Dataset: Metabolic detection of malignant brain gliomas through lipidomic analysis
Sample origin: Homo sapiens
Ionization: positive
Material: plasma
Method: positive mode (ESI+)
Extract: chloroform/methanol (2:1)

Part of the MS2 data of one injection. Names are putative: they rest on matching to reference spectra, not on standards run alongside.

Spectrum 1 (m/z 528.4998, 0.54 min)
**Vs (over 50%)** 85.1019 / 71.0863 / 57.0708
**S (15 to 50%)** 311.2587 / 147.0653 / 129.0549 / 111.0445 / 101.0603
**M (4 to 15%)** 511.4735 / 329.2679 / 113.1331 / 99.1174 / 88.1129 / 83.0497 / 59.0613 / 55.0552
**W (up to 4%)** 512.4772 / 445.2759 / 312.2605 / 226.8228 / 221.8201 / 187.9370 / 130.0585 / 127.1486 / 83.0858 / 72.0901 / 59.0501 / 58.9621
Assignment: C32H66NO4+; most likely C32H62O4 as [M+NH4]+. No structure assigned.
Chance of each structure for C32H62O4 [M+NH4]+: bis(11-methyldodecyl) hexanedioate, CC(C)CCCCCCCCCCOC(=O)CCCCC(=O)OCCCCCCCCCCC(C)C: 0.23; ditridecyl hexanedioate, CCCCCCCCCCCCCOC(=O)CCCCC(=O)OCCCCCCCCCCCCC: 0.06; bis(3-butylnonyl) hexanedioate, CCCCCCC(CCCC)CCOC(=O)CCCCC(=O)OCCC(CCCC)CCCCCC: 0.05; not listed: 0.66

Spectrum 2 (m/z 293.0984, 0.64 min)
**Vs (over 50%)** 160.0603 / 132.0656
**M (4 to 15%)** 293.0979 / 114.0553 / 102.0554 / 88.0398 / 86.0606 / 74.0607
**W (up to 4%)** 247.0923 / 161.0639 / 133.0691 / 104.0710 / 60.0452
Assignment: C10H16N2O8, seen as [M+H]+. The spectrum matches EDTA, C(=O)(O)CN(CCN(CC(=O)O)CC(=O)O)CC(=O)O (MSI level 2). No standard was run, so an isomer is possible. (Organic acids and derivatives > Carboxylic acids and derivatives)

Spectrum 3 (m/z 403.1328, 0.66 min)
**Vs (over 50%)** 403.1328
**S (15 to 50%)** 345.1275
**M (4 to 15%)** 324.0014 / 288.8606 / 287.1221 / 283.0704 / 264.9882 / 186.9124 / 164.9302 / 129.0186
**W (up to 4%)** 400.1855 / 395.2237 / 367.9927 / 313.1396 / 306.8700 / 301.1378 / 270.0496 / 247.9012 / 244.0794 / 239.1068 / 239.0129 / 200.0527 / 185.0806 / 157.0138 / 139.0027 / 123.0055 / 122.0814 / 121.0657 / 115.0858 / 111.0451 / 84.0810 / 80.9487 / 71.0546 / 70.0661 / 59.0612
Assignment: EGTA, O=C(O)CN(CCOCCOCCN(CC(=O)O)CC(=O)O)CC(=O)O or a close isomer (C14H24N2O10, [M+Na]+).
Chance of each structure for C14H24N2O10 [M+Na]+: EGTA, O=C(O)CN(CCOCCOCCN(CC(=O)O)CC(=O)O)CC(=O)O: 0.45; O=C(O)CN(CC(=O)O)CC(O)CCC(O)CN(CC(=O)O)CC(=O)O: 0.04; O=C(O)CN(CCOCCN(CC(=O)O)CC(=O)OCCO)CC(=O)O: 0.03; not listed: 0.48

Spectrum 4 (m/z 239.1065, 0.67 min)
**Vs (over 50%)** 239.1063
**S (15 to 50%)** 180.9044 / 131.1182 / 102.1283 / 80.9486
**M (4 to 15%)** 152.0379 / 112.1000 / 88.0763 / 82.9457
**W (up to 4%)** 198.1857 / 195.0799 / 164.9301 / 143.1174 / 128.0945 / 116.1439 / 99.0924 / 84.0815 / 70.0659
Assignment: C8H18N2O4S, seen as [M+H]+; assigned to 4-(2-Hydroxyethyl)-1-piperazineethanesulfonic acid, O=S(=O)(O)CCN1CCN(CCO)CC1. Class: Diazinanes.
Chance of each structure for C8H18N2O4S [M+H]+: 4-(2-Hydroxyethyl)-1-piperazineethanesulfonic acid, O=S(=O)(O)CCN1CCN(CCO)CC1: 0.96; not listed: 0.04

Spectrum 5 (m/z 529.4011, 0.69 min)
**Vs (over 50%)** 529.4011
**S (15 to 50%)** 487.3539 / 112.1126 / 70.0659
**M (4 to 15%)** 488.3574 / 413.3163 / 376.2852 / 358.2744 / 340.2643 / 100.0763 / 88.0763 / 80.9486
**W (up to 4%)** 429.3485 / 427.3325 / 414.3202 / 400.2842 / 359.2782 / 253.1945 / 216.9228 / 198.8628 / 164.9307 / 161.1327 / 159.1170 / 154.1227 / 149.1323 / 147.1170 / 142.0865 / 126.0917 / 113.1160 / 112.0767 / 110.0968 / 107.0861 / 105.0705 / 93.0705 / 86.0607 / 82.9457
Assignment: Marker ions: 70.0659 pyrrolinium (proline/pyrrolidine immonium). Level 2: Rocuronium | C32H53N2O4 | [M]+ | C12CCC3CC(O)C(N4CCOCC4)CC3(C)C1CCC1(C)C2CC([N+]2(CC=C)CCCC2)C1OC(C)=O. Belongs to Steroids and steroid derivatives.
